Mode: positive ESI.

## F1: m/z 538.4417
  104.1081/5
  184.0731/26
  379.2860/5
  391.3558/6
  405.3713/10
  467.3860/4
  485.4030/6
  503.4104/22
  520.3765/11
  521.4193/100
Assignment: Not annotated. Retention time: 2.8 min.

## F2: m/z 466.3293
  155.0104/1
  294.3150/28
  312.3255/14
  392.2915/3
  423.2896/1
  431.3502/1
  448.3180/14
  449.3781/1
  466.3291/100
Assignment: Likely formula C23H48NO6P ([M+H]+, ion C23H49NO6P+). Likely class: Glycerophospholipids. Retention time: 2.9 min.
Assigned peaks: 466.3291 C23H49NO6P+ (precursor); 448.3180 C23H47NO5P+ (loss of H2O); 423.2896 C21H44O6P+ (loss of C2H5N); 392.2915 C20H43NO4P+ (loss of C3H6O2); 312.3255 C20H42NO+ (loss of C3H7O5P); 294.3150 C20H40N+ (loss of C3H9O6P)

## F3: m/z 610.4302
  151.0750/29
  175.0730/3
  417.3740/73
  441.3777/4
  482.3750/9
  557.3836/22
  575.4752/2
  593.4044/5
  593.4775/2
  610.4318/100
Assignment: Likely formula C34H56O8 ([M+NH4]+, ion C34H60NO8+). Likely class: Prenol lipids. Retention time: 3.0 min.
Assigned peaks: 610.4318 C34H60NO8+ (precursor); 593.4044 C34H57O8+ (loss of NH3); 557.3836 C34H53O6+ (loss of 2 H2O + NH3); 482.3750 C32H50O3+•; 417.3740 C28H49O2+ (loss of C6H11NO6); 151.0750 C9H11O2+
Chance of each structure for C34H56O8 [M+NH4]+: Cc1c(OC2OC(C(=O)O)C(O)C(O)C2O)cc2c(c1C)OC(C)(CCCC(C)CCCC(C)CCCC(C)C)CC2 (in silico) (0.19); not listed (0.81)

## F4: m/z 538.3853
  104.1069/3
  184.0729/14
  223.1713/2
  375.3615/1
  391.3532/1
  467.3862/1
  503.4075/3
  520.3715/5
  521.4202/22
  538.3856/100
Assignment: LPC 19:0, C27H56NO7P, [M+H]+; lysophosphatidylcholine by its class-specific fragments. Retention time: 3.0 min.
Assigned peaks: 538.3856 C27H57NO7P+ (precursor); 467.3862 C25H56O5P+ (loss of C2HNO2); 375.3615 C26H47O+ (loss of CH10NO6P); 184.0729 C5H15NO4P+; 104.1069 C5H14NO+

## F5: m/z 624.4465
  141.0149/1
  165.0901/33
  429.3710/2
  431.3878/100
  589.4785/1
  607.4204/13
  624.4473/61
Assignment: Likely formula C35H58O8 ([M+NH4]+, ion C35H62NO8+). Likely class: Prenol lipids. Retention time: 3.1 min.
Assigned peaks: 624.4473 C35H62NO8+ (precursor); 607.4204 C35H59O8+ (loss of NH3); 431.3878 C29H51O2+ (loss of C6H11NO6)
Chance of each structure for C35H58O8 [M+NH4]+: Cc1c(C)c2c(c(C)c1OC1OC(C(=O)O)C(O)C(O)C1O)CCC(C)(CCCC(C)CCCC(C)CCCC(C)C)O2 (in silico) (0.23); not listed (0.77)

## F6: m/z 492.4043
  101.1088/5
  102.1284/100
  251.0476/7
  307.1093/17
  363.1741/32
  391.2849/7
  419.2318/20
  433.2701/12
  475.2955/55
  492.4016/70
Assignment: Not annotated. Retention time: 3.6 min.

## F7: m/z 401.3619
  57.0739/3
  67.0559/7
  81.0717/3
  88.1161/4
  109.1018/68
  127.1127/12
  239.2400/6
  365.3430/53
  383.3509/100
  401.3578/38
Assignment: Likely formula C24H48O4 ([M+H]+, ion C24H49O4+). Likely class: Fatty Acyls. Retention time: 3.6 min.
Assigned peaks: 383.3509 C24H47O3+ (loss of H2O); 365.3430 C24H45O2+ (loss of 2 H2O); 127.1127 C8H15O+; 109.1018 C8H13+

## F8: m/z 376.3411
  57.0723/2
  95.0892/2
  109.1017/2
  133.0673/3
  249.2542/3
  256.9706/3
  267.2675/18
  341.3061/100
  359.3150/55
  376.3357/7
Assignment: Likely formula C21H42O4 ([M+NH4]+, ion C21H46NO4+). Likely class: Glycerolipids. Retention time: 3.7 min.
Assigned peaks: 359.3150 C21H43O4+ (loss of NH3); 341.3061 C21H41O3+ (loss of H2O + NH3); 267.2675 C18H35O+ (loss of C3H11NO3)

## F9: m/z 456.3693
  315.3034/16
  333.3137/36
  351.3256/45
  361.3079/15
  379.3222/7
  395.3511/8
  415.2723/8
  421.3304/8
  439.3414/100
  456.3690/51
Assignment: Likely formula C26H46O5 ([M+NH4]+, ion C26H50NO5+). Likely class: Fatty Acyls. Retention time: 4.0 min.
Assigned peaks: 456.3690 C26H50NO5+ (precursor); 439.3414 C26H47O5+ (loss of NH3); 421.3304 C26H45O4+ (loss of H2O + NH3); 395.3511 C25H47O3+ (loss of CH3NO2); 379.3222 C24H43O3+ (loss of C2H7NO2); 351.3256 C23H43O2+ (loss of C3H7NO3)
Chance of each structure for C26H46O5 [M+NH4]+: CCCCCCCCCCCCCCCCCC=C1CC(CO)(COC(C)=O)OC1=O (0.46); not listed (0.54)

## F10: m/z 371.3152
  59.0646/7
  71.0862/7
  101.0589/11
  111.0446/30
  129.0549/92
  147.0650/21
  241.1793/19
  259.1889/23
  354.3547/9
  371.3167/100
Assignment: Neutral formula C22H42O4 ([M+H]+); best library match Di(2-ethylhexyl) adipate, SMILES CCCCC(CC)COC(=O)CCCCC(=O)OCC(CC)CCCC. Class: Lipids and lipid-like molecules > Fatty Acyls. Retention time: 4.2 min.
Assigned peaks: 371.3167 C22H43O4+ (precursor); 241.1793 C14H25O3+ (*C(=O)CCCCC(=O)OCC(CC)CCCC); 147.0650 C6H11O4+; 129.0549 C6H9O3+; 111.0446 C6H7O2+; 101.0589 C5H9O2+; 71.0862 C5H11+

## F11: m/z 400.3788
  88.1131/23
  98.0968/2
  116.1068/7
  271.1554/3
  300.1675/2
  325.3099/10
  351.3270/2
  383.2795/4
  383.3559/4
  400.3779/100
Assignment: Likely formula C24H49NO3 ([M+H]+, ion C24H50NO3+). Likely class: Fatty Acyls. Retention time: 4.4 min.
Assigned peaks: 400.3779 C24H50NO3+ (precursor); 351.3270 C23H43O2+ (loss of CH7NO); 325.3099 C21H41O2+ (loss of C3H9NO); 116.1068 C6H14NO+; 98.0968 C6H12N+; 88.1131 C5H14N+
Chance of each structure for C24H49NO3 [M+H]+: N,N-bis(3-hydroxypropyl)octadecanamide, CCCCCCCCCCCCCCCCCC(=O)N(CCCO)CCCO (0.10); N,N-bis(2-hydroxypropyl)octadecanamide, CCCCCCCCCCCCCCCCCC(=O)N(CC(C)O)CC(C)O (0.04); not listed (0.86)

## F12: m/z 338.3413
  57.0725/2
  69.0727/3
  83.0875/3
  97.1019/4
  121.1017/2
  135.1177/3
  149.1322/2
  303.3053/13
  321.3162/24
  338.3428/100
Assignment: The ion is C22H44NO+. Likely class: Fatty Acyls. Retention time: 4.5 min.
Assigned peaks: 338.3428 C22H44NO+ (precursor); 321.3162 C22H41O+ (loss of NH3); 303.3053 C22H39+ (loss of H2O + NH3); 149.1322 C11H17+ (loss of C11H27NO); 135.1177 C10H15+; 121.1017 C9H13+; 97.1019 C7H13+

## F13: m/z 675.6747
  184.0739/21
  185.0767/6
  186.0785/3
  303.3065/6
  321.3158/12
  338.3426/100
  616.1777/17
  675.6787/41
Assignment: The ion is C44H87N2O2+. Retention time: 4.5 min.
Assigned peaks: 675.6787 C44H87N2O2+ (precursor); 338.3426 C22H44NO+; 321.3158 C22H41O+; 303.3065 C22H39+

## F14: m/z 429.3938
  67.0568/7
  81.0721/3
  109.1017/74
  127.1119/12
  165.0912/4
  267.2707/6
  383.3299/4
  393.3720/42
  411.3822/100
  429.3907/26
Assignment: Likely formula C26H52O4 ([M+H]+, ion C26H53O4+). Likely class: Fatty Acyls. Retention time: 4.6 min.
Assigned peaks: 429.3907 C26H53O4+ (precursor); 411.3822 C26H51O3+ (loss of H2O); 393.3720 C26H49O2+ (loss of 2 H2O); 127.1119 C8H15O+; 109.1017 C8H13+

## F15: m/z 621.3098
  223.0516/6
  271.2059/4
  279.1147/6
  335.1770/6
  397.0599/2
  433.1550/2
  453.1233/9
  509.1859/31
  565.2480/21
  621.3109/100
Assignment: Likely formula C33H50O7P2 ([M+H]+, ion C33H51O7P2+). Likely class: Benzene and substituted derivatives. Retention time: 4.8 min.
Assigned peaks: 621.3109 C33H51O7P2+ (precursor); 565.2480 C29H43O7P2+ (loss of C4H8); 509.1859 C25H35O7P2+ (loss of C8H16); 453.1233 C21H27O7P2+ (loss of C12H24); 433.1550 C19H31O7P2+ (loss of C14H20); 397.0599 C17H19O7P2+; 335.1770 C19H28O3P+; 279.1147 C15H20O3P+; 271.2059 C19H27O+; 223.0516 C11H12O3P+
Chance of each structure for C33H50O7P2 [M+H]+: CC(C)(C)c1ccc(OP2OCC3(CO2)COP(=O)(Oc2ccc(C(C)(C)C)cc2C(C)(C)C)OC3)c(C(C)(C)C)c1 (0.30); CC(C)(C)c1ccc(OP2(=O)OCC3(CO2)COP(=O)(c2ccc(C(C)(C)C)cc2C(C)(C)C)OC3)c(C(C)(C)C)c1 (in silico) (0.04); not listed (0.66)

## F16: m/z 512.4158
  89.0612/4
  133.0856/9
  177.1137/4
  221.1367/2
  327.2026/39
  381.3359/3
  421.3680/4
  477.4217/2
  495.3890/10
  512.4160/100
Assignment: Likely formula C26H54O8 ([M+NH4]+, ion C26H58NO8+). Likely class: Organooxygen compounds. Retention time: 5.1 min.
Assigned peaks: 512.4160 C26H58NO8+ (precursor); 495.3890 C26H55O8+ (loss of NH3); 381.3359 C24H45O3+ (loss of C2H13NO5); 327.2026 C14H31O8+ (loss of C12H27N); 133.0856 C6H13O3+
Chance of each structure for C26H54O8 [M+NH4]+: Dodecylheptaglycol, CCCCCCCCCCCCOCCOCCOCCOCCOCCOCCOCCO (0.14); CCCCCCCCCCC(C)OCCOCCOCCOCCOCCOCCOCCO (in silico) (0.07); CCCCCCCC(CCCC)OCCOCCOCCOCCOCCOCCOCCO (0.06); not listed (0.73)

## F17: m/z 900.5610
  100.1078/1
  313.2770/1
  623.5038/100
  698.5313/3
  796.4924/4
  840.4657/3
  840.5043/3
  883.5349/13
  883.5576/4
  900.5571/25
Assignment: Lipid: PI 38:6 (C47H79O13P, [M+NH4]+). Retention time: 5.1 min.
Assigned peaks: 900.5571 C47H83NO13P+ (precursor); 883.5349 C47H80O13P+ (loss of NH3)

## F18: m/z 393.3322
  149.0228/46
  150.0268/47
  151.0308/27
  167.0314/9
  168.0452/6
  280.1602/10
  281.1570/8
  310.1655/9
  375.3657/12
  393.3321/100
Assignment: Unassigned. Retention time: 5.2 min.

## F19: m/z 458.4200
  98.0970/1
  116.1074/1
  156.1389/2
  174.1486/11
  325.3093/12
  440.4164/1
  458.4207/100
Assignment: The ion is C27H56NO4+. Likely class: Fatty Acyls. Retention time: 5.2 min.
Assigned peaks: 458.4207 C27H56NO4+ (precursor); 325.3093 C21H41O2+ (loss of C6H15NO2); 174.1486 C9H20NO2+; 156.1389 C9H18NO+; 116.1074 C6H14NO+; 98.0970 C6H12N+

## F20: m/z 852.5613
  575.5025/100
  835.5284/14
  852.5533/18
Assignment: Likely formula C43H79O13P ([M+NH4]+, ion C43H83NO13P+). Likely class: Glycerophospholipids. Retention time: 5.2 min.
Assigned peaks: 852.5533 C43H83NO13P+ (precursor); 575.5025 C37H67O4+

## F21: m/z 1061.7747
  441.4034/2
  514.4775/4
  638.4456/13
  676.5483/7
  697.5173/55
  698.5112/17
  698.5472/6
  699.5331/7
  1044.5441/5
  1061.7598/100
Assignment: Unknown. Retention time: 5.3 min.

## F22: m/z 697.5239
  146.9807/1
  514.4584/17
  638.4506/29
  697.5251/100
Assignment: Lipid SM 32:1;O2 (C37H75N2O6P, [M+Na]+); chains and positions are not fixed. Retention time: 5.3 min.
Assigned peaks: 697.5251 C37H75N2NaO6P+ (precursor); 638.4506 C34H66NNaO6P+ (loss of C3H9N); 514.4584 C32H61NNaO2+ (loss of C5H14NO4P)

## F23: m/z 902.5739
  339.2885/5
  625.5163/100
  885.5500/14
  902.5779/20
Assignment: Likely formula C47H81O13P ([M+NH4]+, ion C47H85NO13P+). Likely class: Glycerophospholipids. Retention time: 5.4 min.
Assigned peaks: 902.5779 C47H85NO13P+ (precursor); 885.5500 C47H82O13P+ (loss of NH3); 625.5163 C34H74O7P+; 339.2885 C21H39O3+

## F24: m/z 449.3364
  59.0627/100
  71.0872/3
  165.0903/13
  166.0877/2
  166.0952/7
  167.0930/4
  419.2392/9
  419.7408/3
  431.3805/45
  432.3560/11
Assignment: No annotation. Retention time: 5.4 min.

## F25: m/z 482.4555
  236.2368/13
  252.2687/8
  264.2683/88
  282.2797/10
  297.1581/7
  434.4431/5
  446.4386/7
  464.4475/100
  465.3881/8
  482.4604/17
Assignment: Cer 18:1;O2/12:0, C30H59NO3, [M+H]+; ceramide by its class-specific fragments. Retention time: 5.5 min.
Assigned peaks: 482.4604 C30H60NO3+ (precursor); 464.4475 C30H58NO2+ (loss of H2O); 446.4386 C30H56NO+ (loss of 2 H2O); 282.2797 C18H36NO+; 264.2683 C18H34N+; 252.2687 C17H34N+; 236.2368 C16H30N+

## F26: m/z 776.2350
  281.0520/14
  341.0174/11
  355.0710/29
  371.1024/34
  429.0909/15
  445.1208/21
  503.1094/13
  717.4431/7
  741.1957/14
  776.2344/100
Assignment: Unassigned. Retention time: 5.5 min.

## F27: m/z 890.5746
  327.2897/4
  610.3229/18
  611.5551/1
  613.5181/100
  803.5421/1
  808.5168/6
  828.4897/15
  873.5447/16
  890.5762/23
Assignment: [M+NH4]+ of PI 37:4, C46H81O13P (rule-based lipid annotation). Retention time: 5.6 min.
Assigned peaks: 890.5762 C46H85NO13P+ (precursor); 808.5168 C44H75NO10P+ (loss of C2H10O3); 613.5181 C40H69O4+; 327.2897 C20H39O3+

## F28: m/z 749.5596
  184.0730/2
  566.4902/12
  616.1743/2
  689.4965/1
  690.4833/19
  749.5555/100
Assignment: Likely formula C41H79N2O6P ([M+Na]+, ion C41H79N2NaO6P+). Likely class: Sphingolipids. Retention time: 5.7 min.
Assigned peaks: 749.5555 C41H79N2NaO6P+ (precursor); 690.4833 C38H70NNaO6P+ (loss of C3H9N)

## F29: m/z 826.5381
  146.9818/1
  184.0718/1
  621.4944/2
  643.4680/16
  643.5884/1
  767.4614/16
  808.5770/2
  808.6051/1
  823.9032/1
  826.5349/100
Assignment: Likely formula C46H78NO8P ([M+Na]+, ion C46H78NNaO8P+). Likely class: Glycerophospholipids. Retention time: 5.7 min.
Assigned peaks: 826.5349 C46H78NNaO8P+ (precursor); 767.4614 C43H69NaO8P+ (loss of C3H9N)

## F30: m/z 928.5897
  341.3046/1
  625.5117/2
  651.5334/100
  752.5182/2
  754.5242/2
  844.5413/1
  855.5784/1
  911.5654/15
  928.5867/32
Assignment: PI 40:6, C49H83O13P, [M+NH4]+; phosphatidylinositol by its class-specific fragments. Retention time: 5.8 min.
Assigned peaks: 928.5867 C49H87NO13P+ (precursor); 911.5654 C49H84O13P+ (loss of NH3)

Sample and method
Species: Homo sapiens
Study design: Postmortem serum from infants who died of Sudden Infant Death Syndrome was compared with control infants by lipidomics. Pooled plasma, experiment pool and lipid standard runs serve as quality and reference samples.
Method: positive mode
Material: postmortem serum
Clinical group: Sudden Infant Death Syndrome
Data set: Metabolomics Workbench ST000673 - GNPS - Lipidomics in (SIDS) Sudden Infant Death Syndrome
Keywords: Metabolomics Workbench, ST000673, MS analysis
